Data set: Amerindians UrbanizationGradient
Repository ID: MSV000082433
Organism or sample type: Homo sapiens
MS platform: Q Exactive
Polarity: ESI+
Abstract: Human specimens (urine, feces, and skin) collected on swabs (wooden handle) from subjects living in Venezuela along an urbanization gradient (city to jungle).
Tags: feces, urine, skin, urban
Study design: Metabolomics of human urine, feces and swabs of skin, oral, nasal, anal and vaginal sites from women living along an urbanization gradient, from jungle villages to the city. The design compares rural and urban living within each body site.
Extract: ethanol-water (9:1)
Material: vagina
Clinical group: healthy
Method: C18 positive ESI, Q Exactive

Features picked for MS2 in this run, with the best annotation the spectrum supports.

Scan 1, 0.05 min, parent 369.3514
57.0703 180 C4H9+
67.0546 111 C5H7+
69.0701 190 C5H9+
71.0858 155 C5H11+
81.0701 322 C6H9+
83.0858 234 C6H11+
93.0700 134 C7H9+
95.0857 430 C7H11+
97.1015 164 C7H13+
105.0699 160 C8H9+
107.0857 213 C8H11+
109.1013 454 C8H13+
111.1169 110 C8H15+
119.0854 190 C9H11+
121.1011 217
123.1168 235 C9H15+
133.1015 168 C10H13+
135.1169 452 C10H15+
147.1169 633 C11H15+
149.1326 214 C11H17+
161.1327 651 C12H17+
175.1482 265 C13H19+ (loss of C14H26)
189.1642 121 C14H21+ (loss of C13H24)
203.1798 115 C15H23+ (loss of C12H22)
215.1800 147 C16H23+ (loss of C11H22)
243.2105 129 C18H27+ (loss of C9H18)
259.2413 116 C19H31+ (loss of C8H14)
369.3526 999 C27H45+ precursor
Call: Composition C27H45+; not identified further.

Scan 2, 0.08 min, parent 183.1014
57.0704 208 C4H9+ (loss of C6H6O3)
67.0547 250 C5H7+ (loss of C5H8O3)
69.0338 81 C4H5O+ (loss of C6H10O2)
71.0494 175 C4H7O+ (loss of C6H8O2)
81.0701 303 C6H9+ (loss of C4H6O3)
85.0649 84 C5H9O+ (loss of C5H6O2)
93.0699 428 C7H9+ (loss of C3H6O3)
95.0492 999 C6H7O+ (loss of C4H8O2)
95.0856 702 C7H11+ (loss of C3H4O3)
97.0649 308 C6H9O+ (loss of C4H6O2)
99.0443 441 C5H7O2+ (loss of C5H8O)
105.0335 95 C7H5O+ (loss of C3H10O2)
109.1012 312 C8H13+ (loss of C2H2O3)
119.0855 228 C9H11+ (loss of CH2O2 + H2O)
123.0442 759 C7H7O2+ (loss of C3H8O)
123.0805 777
123.1168 79
125.0600 862 C7H9O2+ (loss of C3H6O)
127.0750 85 C7H11O2+ (loss of C3H4O)
137.0961 631 C9H13O+ (loss of CH2O2)
140.0472 219 C7H8O3+•
141.0907 94 C8H13O2+ (loss of C2H2O)
147.0808 324 C10H11O+ (loss of 2 H2O)
155.0704 239 C8H11O3+ (loss of C2H4)
155.1073 171 C9H15O2+ (loss of CO)
165.0914 797 C10H13O2+ (loss of H2O)
165.9790 376
183.1017 426 C10H15O3+ precursor
Call: Composition C10H15O3+; not identified further.

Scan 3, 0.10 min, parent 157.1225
55.0185 51 C3H3O+ (loss of C6H14O)
55.0548 700 C4H7+ (loss of C5H10O2)
57.0341 83 C3H5O+ (loss of C6H12O)
57.0704 248 C4H9+ (loss of C5H8O2)
59.0496 33
67.0545 59 C5H7+ (loss of C4H10O2)
69.0703 999 C5H9+ (loss of C4H8O2)
71.0496 57 C4H7O+ (loss of C5H10O)
71.0859 74 C5H11+ (loss of C4H6O2)
79.0545 82 C6H7+ (loss of C3H10O2)
81.0702 220 C6H9+ (loss of C3H8O2)
83.0494 238 C5H7O+ (loss of C4H10O)
83.0858 932 C6H11+ (loss of C3H6O2)
93.0699 342 C7H9+ (loss of C2H8O2)
95.0857 181 C7H11+ (loss of C2H6O2)
97.0285 61
97.0649 466 C6H9O+ (loss of C3H8O)
97.1013 348 C7H13+ (loss of C2H4O2)
111.0805 213 C7H11O+ (loss of C2H6O)
121.1014 184
139.0757 232
139.1116 215 C9H15O+ (loss of H2O)
157.1223 91 C9H17O2+ precursor
Call: C9H17O2+; most likely C9H16O2 as [M+H]+. No structure assigned. Class: Lactones.
Candidates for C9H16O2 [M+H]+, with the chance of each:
  Hept-trans-2-en-1-yl acetate, CCCCC=CCOC(C)=O (0.07)
  hex-2-en-1-yl propanoate, CCCC=CCOC(=O)CC (0.06)
  Delta-nonalactone, CCCCC1CCCC(=O)O1 (0.04)
  Allyl hexanoate, C=CCOC(=O)CCCCC (0.03)
  something else (0.80)

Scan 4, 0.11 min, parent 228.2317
55.0548 55 C4H7+ (loss of C10H23NO)
57.0705 120 C4H9+ (loss of C10H21NO)
67.0545 34 C5H7+ (loss of C9H23NO)
69.0703 249 C5H9+ (loss of C9H21NO)
71.0858 58 C5H11+ (loss of C9H19NO)
81.0704 28 C6H9+ (loss of C8H21NO)
83.0856 119 C6H11+ (loss of C8H19NO)
85.0651 29 C5H9O+ (loss of C9H21N)
85.1014 30 C6H13+ (loss of C8H17NO)
90.9916 28
97.1012 61 C7H13+ (loss of C7H17NO)
108.1290 28
109.1012 123 C8H13+ (loss of C6H17NO)
119.0855 35
121.1013 41
123.0803 32
125.0959 61
133.1012 53
135.1176 32
145.1009 32
151.1115 34
159.1169 51
173.1327 65
213.1633 35
228.2325 999 C14H30NO+ precursor
Call: Composition C14H30NO+; not identified further.

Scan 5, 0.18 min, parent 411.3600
81.0701 271 C6H9+
83.0858 89 C6H11+
95.0856 331 C7H11+
97.1016 111 C7H13+
107.0855 63 C8H11+
109.0653 66 C7H9O+
109.1014 116 C8H13+
119.0857 81 C9H11+
121.1015 99
149.1310 64
260.0895 84
411.3618 999 C29H47O+ precursor
Call: Composition C29H47O+; not identified further.
Candidates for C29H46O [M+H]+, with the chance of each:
  Stigmasta-3,5-dien-7-one, CCC(CCC(C)C1CCC2C3C(=O)C=C4C=CCCC4(C)C3CCC12C)C(C)C (0.12)
  something else (0.88)

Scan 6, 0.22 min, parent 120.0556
52.0188 51 C3H2N+ (loss of C3H4N2)
66.0343 23 C4H4N+ (loss of C2H2N2)
68.0499 92
79.0294 446 C4H3N2+ (loss of C2H3N)
80.0327 9
91.0543 26
93.0448 260 C5H5N2+ (loss of HCN)
93.0699 9
120.0557 999 C6H6N3+ precursor
Call: Composition C6H6N3+; not identified further.

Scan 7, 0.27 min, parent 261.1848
57.0704 319 C4H9+
63.0001 23
95.0858 28 C7H11+ (loss of C10H14O2)
119.9309 25
149.0237 128
149.0949 24
159.1177 26 C12H15+ (loss of C5H10O2)
170.8244 25
205.1225 117 C13H17O2+ (loss of C4H8)
222.8876 24
261.1847 999 C17H25O2+ precursor
Call: Composition C17H25O2+; not identified further.
Candidates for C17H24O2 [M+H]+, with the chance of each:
  1-(3,5-ditert-butyl-4-hydroxyphenyl)prop-2-en-1-one, C=CC(=O)c1cc(C(C)(C)C)c(O)c(C(C)(C)C)c1 (0.08)
  6,8-ditert-butyl-3,4-dihydrochromen-2-one, CC(C)(C)c1cc2c(c(C(C)(C)C)c1)OC(=O)CC2 (0.03)
  CC(=O)c1cc(C(C)(C)C)c(C=O)c(C(C)(C)C)c1 (in silico) (0.03)
  something else (0.86)

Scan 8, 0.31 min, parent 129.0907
55.0183 22
55.0548 327 C4H7+ (loss of C3H6O2)
57.0703 36
59.0498 29
67.0546 38
68.0581 24
69.0703 999 C5H9+ (loss of C2H4O2)
70.0737 27
71.0495 87 C4H7O+ (loss of C3H6O)
73.0288 30
83.0494 176 C5H7O+ (loss of C2H6O)
83.0858 330 C6H11+ (loss of CH2O2)
84.0445 83
93.0700 21
110.1047 23
111.0440 46
111.0805 83 C7H11O+ (loss of H2O)
129.0911 98 C7H13O2+ precursor
Call: C7H13O2+; most likely C7H12O2 as [M+H]+. No structure assigned.

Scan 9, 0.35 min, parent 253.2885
54.9212 56
57.0704 999 C4H9+ (loss of C14H28)
69.0703 132 C5H9+ (loss of C13H28)
71.0859 907 C5H11+ (loss of C13H26)
79.9126 48
81.0702 310
83.0859 59 C6H11+ (loss of C12H26)
85.1013 498 C6H13+ (loss of C12H24)
95.0858 296
97.1014 97 C7H13+ (loss of C11H24)
105.0700 54
107.0855 81
109.0650 69
109.1015 244
111.0808 64
127.1118 73
137.0963 108
197.1172 123
Call: Composition C18H37+; not identified further.

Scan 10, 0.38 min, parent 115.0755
55.0184 33
55.0548 475 C4H7+ (loss of C2H4O2)
57.0340 25
59.0497 77 C3H7O+ (loss of C3H4O)
69.0340 44 C4H5O+ (loss of C2H6O)
69.0703 999 C5H9+ (loss of CH2O2)
71.0495 24 C4H7O+ (loss of C2H4O)
73.0652 146 C4H9O+ (loss of C2H2O)
74.0970 38
79.0548 32 C6H7+ (loss of 2 H2O)
87.0445 22 C4H7O2+ (loss of C2H4)
97.0284 30
97.0649 255 C6H9O+ (loss of H2O)
97.1012 22
115.0755 105 C6H11O2+ precursor
Call: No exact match. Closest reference: Mevalolactone, CC1(O)CCOC(=O)C1 ([M+H]+ 131.0703), shifted by -15.9949 (-O). (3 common, 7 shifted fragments) That gives C6H10O2 ([M+H]+). Likely change: one oxygen fewer (a deoxy form).

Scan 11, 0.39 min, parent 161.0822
54.0344 104 C3H4N+ (loss of C5H5N3)
57.0452 23
66.0343 38 C4H4N+ (loss of C4H5N3)
67.0295 52 C3H3N2+ (loss of C5H6N2)
68.0499 355 C4H6N+ (loss of C4H3N3)
69.0451 79 C3H5N2+ (loss of C5H4N2)
78.0344 20
79.0293 134 C4H3N2+ (loss of C4H6N2)
80.0498 27
81.0450 23
92.0496 95 C6H6N+ (loss of C2H3N3)
93.0448 607 C5H5N2+ (loss of C3H4N2)
94.0401 35
94.0529 31
95.0605 196 C5H7N2+ (loss of C3H2N2)
96.0445 239
105.0448 32
107.0605 63 C6H7N2+ (loss of C2H2N2)
108.0556 62 C5H6N3+ (loss of C3H3N)
110.0601 29
111.0554 101
119.0605 213 C7H7N2+ (loss of CH2N2)
120.0557 930 C6H6N3+ (loss of C2H3N)
121.0637 241 C6H7N3+•
134.0713 166 C7H8N3+ (loss of HCN)
136.0509 42
144.0556 24
161.0824 999 C8H9N4+ precursor
Call: Composition C8H9N4+; not identified further.

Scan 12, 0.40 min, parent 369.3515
57.0705 156 C4H9+
69.0703 149 C5H9+
71.0859 172 C5H11+
81.0701 417 C6H9+
83.0858 250 C6H11+
95.0856 480 C7H11+
97.1013 154 C7H13+
105.0701 153 C8H9+
107.0857 205 C8H11+
109.1013 491 C8H13+
119.0857 137 C9H11+
121.1012 202
123.1170 184 C9H15+
133.1014 207 C10H13+
135.1168 479 C10H15+
147.1168 807 C11H15+
149.1327 256 C11H17+
161.1326 453 C12H17+
163.1480 63 C12H19+
175.1483 268 C13H19+ (loss of C14H26)
189.1639 119 C14H21+ (loss of C13H24)
201.1640 105 C15H21+ (loss of C12H24)
203.1798 108 C15H23+ (loss of C12H22)
215.1792 174 C16H23+ (loss of C11H22)
217.1954 96 C16H25+ (loss of C11H20)
243.2112 124 C18H27+ (loss of C9H18)
259.2413 150 C19H31+ (loss of C8H14)
369.3518 999 C27H45+ precursor
Call: Composition C27H45+; not identified further.
